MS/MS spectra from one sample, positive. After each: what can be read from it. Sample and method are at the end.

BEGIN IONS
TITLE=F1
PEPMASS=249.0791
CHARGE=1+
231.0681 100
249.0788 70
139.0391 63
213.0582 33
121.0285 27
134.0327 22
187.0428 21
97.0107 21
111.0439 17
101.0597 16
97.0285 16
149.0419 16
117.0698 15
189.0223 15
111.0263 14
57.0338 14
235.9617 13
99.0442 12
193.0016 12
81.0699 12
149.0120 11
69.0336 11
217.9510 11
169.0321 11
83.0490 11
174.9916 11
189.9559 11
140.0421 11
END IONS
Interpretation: Tentative composition C10H17O5S+. Confidence 0.63. Eluted at 21 s.
Peak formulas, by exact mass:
- 57.0338 C3H5O+
- 69.0336 C4H5O+
- 81.0699 C6H9+
- 83.0490 C5H7O+
- 97.0107 C5H5S+
- 97.0285 C5H5O2+
- 99.0442 C5H7O2+
- 101.0597 C5H9O2+
- 111.0263 C6H7S+
- 111.0439 C6H7O2+
- 117.0698 C9H9+
- 121.0285 C7H5O2+
- 139.0391 C7H7O3+
- 149.0419 C9H9S+
- 169.0321 C8H9O2S+ (loss of C2H8O3)
- 187.0428 C8H11O3S+ (loss of C2H6O2)
- 189.0223 C7H9O4S+ (loss of C3H8O)
- 213.0582 C10H13O3S+ (loss of 2 H2O)
- 231.0681 C10H15O4S+ (loss of H2O)
- 249.0788 C10H17O5S+ (precursor)

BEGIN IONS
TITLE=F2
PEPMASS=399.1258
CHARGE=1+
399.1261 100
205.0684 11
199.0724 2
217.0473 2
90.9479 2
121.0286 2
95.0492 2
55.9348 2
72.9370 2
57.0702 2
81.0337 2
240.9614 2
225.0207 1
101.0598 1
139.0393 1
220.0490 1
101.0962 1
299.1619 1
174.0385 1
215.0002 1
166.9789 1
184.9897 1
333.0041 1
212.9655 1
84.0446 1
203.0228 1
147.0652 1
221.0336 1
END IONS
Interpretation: Likely formula C16H24O10 ([M+Na]+, ion C16H24NaO10+). Confidence 0.94. Eluted at 49 s.
Peak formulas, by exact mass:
- 57.0702 C4H9+
- 81.0337 C5H5O+
- 95.0492 C6H7O+
- 101.0598 C5H9O2+
- 101.0962 C6H13O+
- 121.0286 C7H5O2+
- 139.0393 C7H7O3+
- 147.0652 C6H11O4+
- 199.0724 C11H12NaO2+
- 205.0684 C6H14NaO6+
- 217.0473 C10H10NaO4+
- 399.1261 C16H24NaO10+ (precursor)

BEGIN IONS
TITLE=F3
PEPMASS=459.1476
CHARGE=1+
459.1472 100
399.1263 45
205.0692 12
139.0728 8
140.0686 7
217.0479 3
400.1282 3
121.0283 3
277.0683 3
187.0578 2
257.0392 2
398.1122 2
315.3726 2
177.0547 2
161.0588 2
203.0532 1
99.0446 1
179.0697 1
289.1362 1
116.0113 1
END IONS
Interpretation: Likely formula C18H28O12 ([M+Na]+, ion C18H28NaO12+). Class: Prenol lipids. Confidence 0.96. Eluted at 52 s.
Peak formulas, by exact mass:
- 121.0283 C7H5O2+
- 139.0728 C6H12NaO2+
- 187.0578 C6H12NaO5+
- 205.0692 C6H14NaO6+
- 217.0479 C10H10NaO4+
- 277.0683 C12H14NaO6+
- 399.1263 C16H24NaO10+ (loss of C2H4O2)
- 459.1472 C18H28NaO12+ (precursor)

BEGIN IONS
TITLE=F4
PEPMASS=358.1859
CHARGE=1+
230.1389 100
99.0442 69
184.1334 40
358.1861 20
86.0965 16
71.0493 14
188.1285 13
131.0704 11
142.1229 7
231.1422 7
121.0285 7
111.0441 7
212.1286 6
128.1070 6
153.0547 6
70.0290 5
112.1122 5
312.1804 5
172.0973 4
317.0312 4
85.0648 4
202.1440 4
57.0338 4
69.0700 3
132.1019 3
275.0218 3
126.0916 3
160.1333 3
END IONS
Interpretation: The ion is C17H28NO7+. Confidence 0.97. Eluted at 75 s.
Peak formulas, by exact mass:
- 70.0290 C3H4NO+
- 71.0493 C4H7O+
- 85.0648 C5H9O+
- 86.0965 C5H12N+
- 99.0442 C5H7O2+
- 111.0441 C6H7O2+
- 112.1122 C7H14N+
- 121.0285 C7H5O2+
- 128.1070 C7H14NO+
- 131.0704 C6H11O3+
- 142.1229 C8H16NO+
- 153.0547 C8H9O3+
- 172.0973 C8H14NO3+
- 184.1334 C10H18NO2+
- 188.1285 C9H18NO3+
- 202.1440 C10H20NO3+
- 212.1286 C11H18NO3+
- 230.1389 C11H20NO4+
- 312.1804 C16H26NO5+ (loss of CH2O2)
- 358.1861 C17H28NO7+ (precursor)

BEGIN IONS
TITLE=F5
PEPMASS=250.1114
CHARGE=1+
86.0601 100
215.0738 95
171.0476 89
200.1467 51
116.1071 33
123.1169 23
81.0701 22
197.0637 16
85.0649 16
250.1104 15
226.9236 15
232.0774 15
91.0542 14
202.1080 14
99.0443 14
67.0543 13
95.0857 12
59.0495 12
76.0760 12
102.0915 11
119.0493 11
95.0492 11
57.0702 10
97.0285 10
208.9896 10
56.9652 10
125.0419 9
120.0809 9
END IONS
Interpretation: The ion is C10H20NO4S+. Confidence 0.93. Eluted at 75 s.
Peak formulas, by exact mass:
- 57.0702 C4H9+
- 59.0495 C3H7O+
- 67.0543 C5H7+
- 81.0701 C6H9+
- 85.0649 C5H9O+
- 91.0542 C7H7+
- 95.0492 C6H7O+
- 95.0857 C7H11+
- 97.0285 C5H5O2+
- 99.0443 C5H7O2+
- 119.0493 C8H7O+
- 123.1169 C9H15+
- 125.0419 C7H9S+
- 171.0476 C8H11O2S+ (loss of C2H9NO2)
- 197.0637 C10H13O2S+ (loss of 2 H2O + NH3)
- 202.1080 C9H16NO4+ (loss of CH4S)
- 215.0738 C10H15O3S+ (loss of H2O + NH3)
- 250.1104 C10H20NO4S+ (precursor)

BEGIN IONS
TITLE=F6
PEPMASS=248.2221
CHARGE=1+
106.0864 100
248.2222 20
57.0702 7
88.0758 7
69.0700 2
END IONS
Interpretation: The ion is C13H30NO3+. Class: Organonitrogen compounds. Confidence 0.99. Eluted at 133 s.
Peak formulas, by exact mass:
- 57.0702 C4H9+
- 88.0758 C4H10NO+
- 106.0864 C4H12NO2+
- 248.2222 C13H30NO3+ (precursor)

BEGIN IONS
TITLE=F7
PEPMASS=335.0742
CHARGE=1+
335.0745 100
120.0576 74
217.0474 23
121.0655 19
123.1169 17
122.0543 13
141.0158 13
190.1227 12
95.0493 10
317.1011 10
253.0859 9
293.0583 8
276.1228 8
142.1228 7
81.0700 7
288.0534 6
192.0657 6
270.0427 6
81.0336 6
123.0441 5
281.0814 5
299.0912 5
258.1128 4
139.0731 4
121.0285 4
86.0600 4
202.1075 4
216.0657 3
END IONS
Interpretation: Likely formula C14H16O8 ([M+Na]+, ion C14H16NaO8+). Confidence 0.96. Eluted at 181 s.
Peak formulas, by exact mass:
- 81.0336 C5H5O+
- 81.0700 C6H9+
- 95.0493 C6H7O+
- 120.0576 C8H8O+•
- 121.0285 C7H5O2+
- 121.0655 C8H9O+
- 123.0441 C7H7O2+
- 139.0731 C6H12NaO2+
- 141.0158 C4H6NaO4+
- 217.0474 C10H10NaO4+
- 335.0745 C14H16NaO8+ (precursor)

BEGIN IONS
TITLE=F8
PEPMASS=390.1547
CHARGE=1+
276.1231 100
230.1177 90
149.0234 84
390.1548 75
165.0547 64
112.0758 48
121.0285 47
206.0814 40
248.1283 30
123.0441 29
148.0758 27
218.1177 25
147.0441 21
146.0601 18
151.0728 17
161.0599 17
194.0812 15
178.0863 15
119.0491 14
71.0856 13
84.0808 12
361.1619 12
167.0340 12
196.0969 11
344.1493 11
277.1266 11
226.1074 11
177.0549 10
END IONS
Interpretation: Tentative composition C20H24NO7+. Confidence 0.84. Eluted at 206 s.
Peak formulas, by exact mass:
- 71.0856 C5H11+
- 84.0808 C5H10N+
- 112.0758 C6H10NO+
- 119.0491 C8H7O+
- 121.0285 C7H5O2+
- 123.0441 C7H7O2+
- 146.0601 C9H8NO+
- 147.0441 C9H7O2+
- 148.0758 C9H10NO+
- 149.0234 C8H5O3+
- 161.0599 C10H9O2+
- 165.0547 C9H9O3+
- 167.0340 C8H7O4+
- 177.0549 C10H9O3+
- 178.0863 C10H12NO2+
- 194.0812 C10H12NO3+
- 196.0969 C10H14NO3+
- 206.0814 C11H12NO3+
- 218.1177 C13H16NO2+
- 226.1074 C11H16NO4+
- 230.1177 C14H16NO2+
- 248.1283 C14H18NO3+
- 276.1231 C15H18NO4+
- 344.1493 C19H22NO5+ (loss of CH2O2)
- 390.1548 C20H24NO7+ (precursor)

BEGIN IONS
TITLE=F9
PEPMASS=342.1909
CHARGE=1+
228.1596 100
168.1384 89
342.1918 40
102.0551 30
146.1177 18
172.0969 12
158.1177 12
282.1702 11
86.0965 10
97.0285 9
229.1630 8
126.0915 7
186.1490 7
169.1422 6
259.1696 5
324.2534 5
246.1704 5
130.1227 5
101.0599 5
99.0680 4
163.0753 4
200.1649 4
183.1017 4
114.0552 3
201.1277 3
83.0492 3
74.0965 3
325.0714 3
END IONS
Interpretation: Tentative composition C17H28NO6+. Confidence 0.78. Eluted at 215 s.
Peak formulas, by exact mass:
- 86.0965 C5H12N+
- 97.0285 C5H5O2+
- 101.0599 C5H9O2+
- 102.0551 C4H8NO2+
- 126.0915 C7H12NO+
- 130.1227 C7H16NO+
- 146.1177 C7H16NO2+
- 158.1177 C8H16NO2+
- 168.1384 C10H18NO+
- 172.0969 C8H14NO3+
- 186.1490 C10H20NO2+
- 228.1596 C12H22NO3+
- 246.1704 C12H24NO4+ (loss of C5H4O2)
- 282.1702 C15H24NO4+ (loss of C2H4O2)
- 342.1918 C17H28NO6+ (precursor)

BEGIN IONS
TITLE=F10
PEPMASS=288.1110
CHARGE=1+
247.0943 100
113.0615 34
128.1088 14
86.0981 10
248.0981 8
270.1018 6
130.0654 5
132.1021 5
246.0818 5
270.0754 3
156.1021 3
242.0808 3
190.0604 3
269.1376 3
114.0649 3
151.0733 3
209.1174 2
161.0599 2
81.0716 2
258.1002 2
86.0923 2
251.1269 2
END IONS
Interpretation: Not annotated. Eluted at 219 s.

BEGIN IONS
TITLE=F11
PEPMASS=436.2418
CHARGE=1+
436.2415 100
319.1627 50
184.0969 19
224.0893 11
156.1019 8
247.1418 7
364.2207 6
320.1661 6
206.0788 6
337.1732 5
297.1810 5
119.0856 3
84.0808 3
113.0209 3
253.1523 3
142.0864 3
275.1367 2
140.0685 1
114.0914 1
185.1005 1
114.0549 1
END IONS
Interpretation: Likely formula C20H35N3O6 ([M+Na]+, ion C20H35N3NaO6+). Confidence 0.97. Eluted at 237 s.
Peak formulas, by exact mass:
- 84.0808 C5H10N+
- 113.0209 C3H6NaO3+
- 119.0856 C9H11+
- 142.0864 C7H12NO2+
- 156.1019 C8H14NO2+
- 184.0969 C9H14NO3+
- 206.0788 C9H13NNaO3+
- 224.0893 C9H15NNaO4+
- 247.1418 C12H20N2NaO2+
- 253.1523 C11H22N2NaO3+
- 297.1810 C15H25N2O4+
- 319.1627 C15H24N2NaO4+
- 337.1732 C15H26N2NaO5+ (loss of C5H9NO)
- 364.2207 C17H31N3NaO4+ (loss of C3H4O2)
- 436.2415 C20H35N3NaO6+ (precursor)

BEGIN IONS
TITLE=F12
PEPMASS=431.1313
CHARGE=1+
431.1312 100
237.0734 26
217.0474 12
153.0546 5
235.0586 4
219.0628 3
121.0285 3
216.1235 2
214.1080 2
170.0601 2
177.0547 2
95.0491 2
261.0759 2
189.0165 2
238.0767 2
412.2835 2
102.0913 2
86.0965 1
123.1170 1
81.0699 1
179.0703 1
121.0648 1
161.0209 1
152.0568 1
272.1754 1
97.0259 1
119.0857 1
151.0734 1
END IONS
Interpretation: Likely formula C20H24O9 ([M+Na]+, ion C20H24NaO9+). Confidence 0.96. Eluted at 237 s.
Peak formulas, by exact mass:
- 81.0699 C6H9+
- 95.0491 C6H7O+
- 97.0259 C3H6NaO2+
- 121.0285 C7H5O2+
- 121.0648 C8H9O+
- 123.1170 C9H15+
- 153.0546 C8H9O3+
- 161.0209 C7H6NaO3+
- 177.0547 C10H9O3+
- 179.0703 C10H11O3+
- 189.0165 C8H6NaO4+
- 217.0474 C10H10NaO4+
- 219.0628 C10H12NaO4+
- 235.0586 C10H12NaO5+
- 237.0734 C10H14NaO5+
- 261.0759 C14H13O5+
- 431.1312 C20H24NaO9+ (precursor)

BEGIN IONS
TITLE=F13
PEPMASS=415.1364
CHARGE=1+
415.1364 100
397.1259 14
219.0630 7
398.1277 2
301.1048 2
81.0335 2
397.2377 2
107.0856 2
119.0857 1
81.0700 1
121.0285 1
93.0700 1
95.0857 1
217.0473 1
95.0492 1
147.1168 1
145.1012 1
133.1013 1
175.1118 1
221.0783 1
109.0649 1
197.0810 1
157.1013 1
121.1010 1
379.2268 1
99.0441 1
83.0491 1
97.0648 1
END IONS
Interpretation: The ion is C20H24NaO8+. Confidence 0.99. Eluted at 244 s.
Peak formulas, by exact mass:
- 81.0335 C5H5O+
- 81.0700 C6H9+
- 83.0491 C5H7O+
- 93.0700 C7H9+
- 95.0492 C6H7O+
- 95.0857 C7H11+
- 97.0648 C6H9O+
- 99.0441 C5H7O2+
- 107.0856 C8H11+
- 109.0649 C7H9O+
- 119.0857 C9H11+
- 121.0285 C7H5O2+
- 121.1010 C9H13+
- 133.1013 C10H13+
- 145.1012 C11H13+
- 147.1168 C11H15+
- 157.1013 C12H13+
- 175.1118 C12H15O+
- 197.0810 C10H13O4+
- 217.0473 C10H10NaO4+
- 219.0630 C10H12NaO4+
- 221.0783 C10H14NaO4+
- 301.1048 C15H18NaO5+
- 397.1259 C20H22NaO7+ (loss of H2O)
- 415.1364 C20H24NaO8+ (precursor)

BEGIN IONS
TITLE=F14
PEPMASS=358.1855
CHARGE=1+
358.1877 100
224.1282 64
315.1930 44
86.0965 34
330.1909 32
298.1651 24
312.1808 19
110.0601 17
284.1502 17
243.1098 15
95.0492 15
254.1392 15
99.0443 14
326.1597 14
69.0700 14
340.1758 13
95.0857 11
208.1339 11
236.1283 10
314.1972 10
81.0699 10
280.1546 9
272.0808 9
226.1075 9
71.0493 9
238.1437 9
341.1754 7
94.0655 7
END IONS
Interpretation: The ion is C17H28NO7+. Confidence 0.99. Eluted at 256 s.
Peak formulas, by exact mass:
- 69.0700 C5H9+
- 71.0493 C4H7O+
- 81.0699 C6H9+
- 86.0965 C5H12N+
- 94.0655 C6H8N+
- 95.0492 C6H7O+
- 95.0857 C7H11+
- 99.0443 C5H7O2+
- 110.0601 C6H8NO+
- 208.1339 C12H18NO2+
- 224.1282 C12H18NO3+
- 226.1075 C11H16NO4+
- 236.1283 C13H18NO3+
- 238.1437 C13H20NO3+
- 243.1098 C11H17NO5+•
- 254.1392 C13H20NO4+
- 280.1546 C15H22NO4+ (loss of C2H6O3)
- 284.1502 C14H22NO5+ (loss of C3H6O2)
- 298.1651 C15H24NO5+ (loss of C2H4O2)
- 312.1808 C16H26NO5+ (loss of CH2O2)
- 314.1972 C16H28NO5+ (loss of CO2)
- 326.1597 C16H24NO6+ (loss of CH4O)
- 330.1909 C16H28NO6+ (loss of CO)
- 340.1758 C17H26NO6+ (loss of H2O)
- 358.1877 C17H28NO7+ (precursor)

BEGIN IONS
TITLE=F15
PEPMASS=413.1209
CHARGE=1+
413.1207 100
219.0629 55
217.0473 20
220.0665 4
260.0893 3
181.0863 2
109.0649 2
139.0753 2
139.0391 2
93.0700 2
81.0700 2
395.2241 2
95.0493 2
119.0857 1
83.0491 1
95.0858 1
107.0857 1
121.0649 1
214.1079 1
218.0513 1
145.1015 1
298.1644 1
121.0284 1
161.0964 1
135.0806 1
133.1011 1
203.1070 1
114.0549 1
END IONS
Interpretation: Likely formula C20H22O8 ([M+Na]+, ion C20H22NaO8+). Confidence 0.94. Eluted at 258 s.
Peak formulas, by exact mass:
- 217.0473 C10H10NaO4+
- 219.0629 C10H12NaO4+
- 413.1207 C20H22NaO8+ (precursor)

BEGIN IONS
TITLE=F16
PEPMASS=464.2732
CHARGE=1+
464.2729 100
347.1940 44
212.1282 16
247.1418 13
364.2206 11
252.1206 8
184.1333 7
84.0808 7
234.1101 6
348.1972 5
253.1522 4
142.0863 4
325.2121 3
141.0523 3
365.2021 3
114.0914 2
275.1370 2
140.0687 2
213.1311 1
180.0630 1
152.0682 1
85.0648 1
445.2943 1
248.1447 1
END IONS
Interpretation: Likely formula C22H39N3O6 ([M+Na]+, ion C22H39N3NaO6+). Confidence 0.97. Eluted at 280 s.
Peak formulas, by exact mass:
- 84.0808 C5H10N+
- 114.0914 C6H12NO+
- 140.0687 C5H11NNaO2+
- 141.0523 C5H10NaO3+
- 142.0863 C7H12NO2+
- 184.1333 C10H18NO2+
- 212.1282 C11H18NO3+
- 234.1101 C11H17NNaO3+
- 247.1418 C12H20N2NaO2+
- 252.1206 C11H19NNaO4+
- 253.1522 C11H22N2NaO3+
- 275.1370 C13H20N2NaO3+
- 325.2121 C17H29N2O4+
- 347.1940 C17H28N2NaO4+
- 364.2206 C17H31N3NaO4+
- 464.2729 C22H39N3NaO6+ (precursor)

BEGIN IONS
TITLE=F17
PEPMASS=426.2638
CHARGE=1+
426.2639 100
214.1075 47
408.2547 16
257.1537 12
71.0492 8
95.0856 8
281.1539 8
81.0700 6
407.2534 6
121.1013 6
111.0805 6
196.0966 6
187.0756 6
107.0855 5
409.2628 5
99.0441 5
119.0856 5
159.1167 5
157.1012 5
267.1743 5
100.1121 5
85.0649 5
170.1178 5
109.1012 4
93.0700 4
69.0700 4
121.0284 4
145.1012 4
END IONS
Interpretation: The ion is C26H36NO4+. Confidence 1.00. Eluted at 281 s.
Peak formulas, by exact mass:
- 69.0700 C5H9+
- 71.0492 C4H7O+
- 81.0700 C6H9+
- 85.0649 C5H9O+
- 93.0700 C7H9+
- 95.0856 C7H11+
- 99.0441 C5H7O2+
- 100.1121 C6H14N+
- 107.0855 C8H11+
- 109.1012 C8H13+
- 111.0805 C7H11O+
- 119.0856 C9H11+
- 121.0284 C7H5O2+
- 121.1013 C9H13+
- 145.1012 C11H13+
- 157.1012 C12H13+
- 159.1167 C12H15+
- 170.1178 C9H16NO2+
- 187.0756 C12H11O2+
- 196.0966 C10H14NO3+
- 214.1075 C10H16NO4+
- 257.1537 C17H21O2+
- 267.1743 C19H23O+
- 281.1539 C19H21O2+
- 408.2547 C26H34NO3+ (loss of H2O)
- 409.2628 C26H35NO3+•
- 426.2639 C26H36NO4+ (precursor)

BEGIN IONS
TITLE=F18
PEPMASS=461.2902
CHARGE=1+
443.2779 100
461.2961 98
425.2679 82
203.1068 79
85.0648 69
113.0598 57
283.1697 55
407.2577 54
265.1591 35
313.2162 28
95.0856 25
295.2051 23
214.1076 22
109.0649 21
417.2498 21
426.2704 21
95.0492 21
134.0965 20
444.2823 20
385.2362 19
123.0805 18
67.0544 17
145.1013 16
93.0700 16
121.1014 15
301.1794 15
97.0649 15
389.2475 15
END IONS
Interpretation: Not annotated. Eluted at 282 s.

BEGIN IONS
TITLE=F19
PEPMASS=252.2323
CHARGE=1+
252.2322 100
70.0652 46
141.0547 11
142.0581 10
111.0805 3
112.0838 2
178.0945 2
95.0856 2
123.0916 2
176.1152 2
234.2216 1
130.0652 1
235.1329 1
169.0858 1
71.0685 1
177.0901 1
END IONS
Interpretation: The ion is C16H30NO+. Confidence 0.98. Eluted at 293 s.
Peak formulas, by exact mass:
- 70.0652 C4H8N+
- 111.0805 C7H11O+
- 252.2322 C16H30NO+ (precursor)

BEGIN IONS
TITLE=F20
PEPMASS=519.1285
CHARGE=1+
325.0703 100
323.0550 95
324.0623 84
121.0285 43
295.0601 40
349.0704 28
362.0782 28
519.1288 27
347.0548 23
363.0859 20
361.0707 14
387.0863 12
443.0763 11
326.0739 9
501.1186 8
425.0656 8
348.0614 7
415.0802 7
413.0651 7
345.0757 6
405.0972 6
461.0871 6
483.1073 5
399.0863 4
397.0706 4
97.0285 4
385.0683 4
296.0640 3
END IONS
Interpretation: Tentative composition C28H23O10+. Confidence 0.89. Eluted at 315 s.
Peak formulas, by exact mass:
- 121.0285 C7H5O2+
- 295.0601 C17H11O5+
- 323.0550 C18H11O6+
- 324.0623 C18H12O6+•
- 325.0703 C18H13O6+
- 345.0757 C21H13O5+
- 347.0548 C20H11O6+
- 349.0704 C20H13O6+
- 361.0707 C21H13O6+
- 362.0782 C21H14O6+•
- 363.0859 C21H15O6+
- 387.0863 C23H15O6+
- 397.0706 C24H13O6+
- 399.0863 C24H15O6+
- 405.0972 C23H17O7+
- 413.0651 C24H13O7+
- 415.0802 C24H15O7+
- 425.0656 C25H13O7+ (loss of C3H10O3)
- 443.0763 C25H15O8+ (loss of C3H8O2)
- 461.0871 C25H17O9+ (loss of C3H6O)
- 483.1073 C28H19O8+ (loss of 2 H2O)
- 501.1186 C28H21O9+ (loss of H2O)
- 519.1288 C28H23O10+ (precursor)

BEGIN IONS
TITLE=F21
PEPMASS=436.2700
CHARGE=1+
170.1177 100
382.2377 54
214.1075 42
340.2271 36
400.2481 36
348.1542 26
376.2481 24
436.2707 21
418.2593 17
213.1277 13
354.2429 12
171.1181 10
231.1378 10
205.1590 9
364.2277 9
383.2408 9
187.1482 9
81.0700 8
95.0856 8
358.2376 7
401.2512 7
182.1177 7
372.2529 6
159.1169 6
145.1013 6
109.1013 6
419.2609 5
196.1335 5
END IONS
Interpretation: Likely formula C24H37NO6 ([M+H]+, ion C24H38NO6+). Confidence 0.76. Eluted at 337 s.
Peak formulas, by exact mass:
- 81.0700 C6H9+
- 95.0856 C7H11+
- 109.1013 C8H13+
- 145.1013 C11H13+
- 159.1169 C12H15+
- 170.1177 C9H16NO2+
- 182.1177 C10H16NO2+
- 187.1482 C14H19+
- 196.1335 C11H18NO2+
- 205.1590 C14H21O+
- 213.1277 C15H17O+
- 214.1075 C10H16NO4+
- 231.1378 C15H19O2+
- 340.2271 C22H30NO2+ (loss of C2H8O4)
- 354.2429 C23H32NO2+ (loss of CH6O4)
- 358.2376 C22H32NO3+ (loss of C2H6O3)
- 364.2277 C24H30NO2+ (loss of H8O4)
- 372.2529 C23H34NO3+ (loss of CH2O2 + H2O)
- 376.2481 C22H34NO4+ (loss of C2H4O2)
- 382.2377 C24H32NO3+ (loss of 3 H2O)
- 400.2481 C24H34NO4+ (loss of 2 H2O)
- 418.2593 C24H36NO5+ (loss of H2O)
- 436.2707 C24H38NO6+ (precursor)

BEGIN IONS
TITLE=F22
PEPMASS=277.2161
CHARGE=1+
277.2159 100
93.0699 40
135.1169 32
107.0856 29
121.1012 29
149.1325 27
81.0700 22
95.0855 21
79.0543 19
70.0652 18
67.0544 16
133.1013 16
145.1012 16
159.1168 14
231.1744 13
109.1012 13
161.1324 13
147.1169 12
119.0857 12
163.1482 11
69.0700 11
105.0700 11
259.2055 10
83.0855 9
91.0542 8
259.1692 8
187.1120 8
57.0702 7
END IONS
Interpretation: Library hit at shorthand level: FA 18:3;O | C18H30O3 | [M+H-H2O]+. Eluted at 360 s.
Peak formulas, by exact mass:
- 57.0702 C4H9+
- 67.0544 C5H7+
- 69.0700 C5H9+
- 79.0543 C6H7+
- 81.0700 C6H9+
- 83.0855 C6H11+
- 91.0542 C7H7+
- 93.0699 C7H9+
- 95.0855 C7H11+
- 105.0700 C8H9+
- 107.0856 C8H11+
- 109.1012 C8H13+
- 119.0857 C9H11+
- 121.1012 C9H13+
- 133.1013 C10H13+
- 135.1169 C10H15+
- 145.1012 C11H13+
- 147.1169 C11H15+
- 149.1325 C11H17+
- 159.1168 C12H15+
- 161.1324 C12H17+
- 163.1482 C12H19+
- 259.2055 C18H27O+ (loss of H2O)
- 277.2159 C18H29O2+ (precursor)

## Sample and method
Species: Alternaria
Acquired on: Q Exactive
Preparation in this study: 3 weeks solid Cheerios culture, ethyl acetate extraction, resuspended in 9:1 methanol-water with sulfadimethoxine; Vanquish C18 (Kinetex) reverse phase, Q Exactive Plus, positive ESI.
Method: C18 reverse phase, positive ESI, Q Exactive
Time: 3 weeks
Extract: ethyl acetate
Material: fungal culture extract
Data set: Chemical and Genetic Fungal Diversity
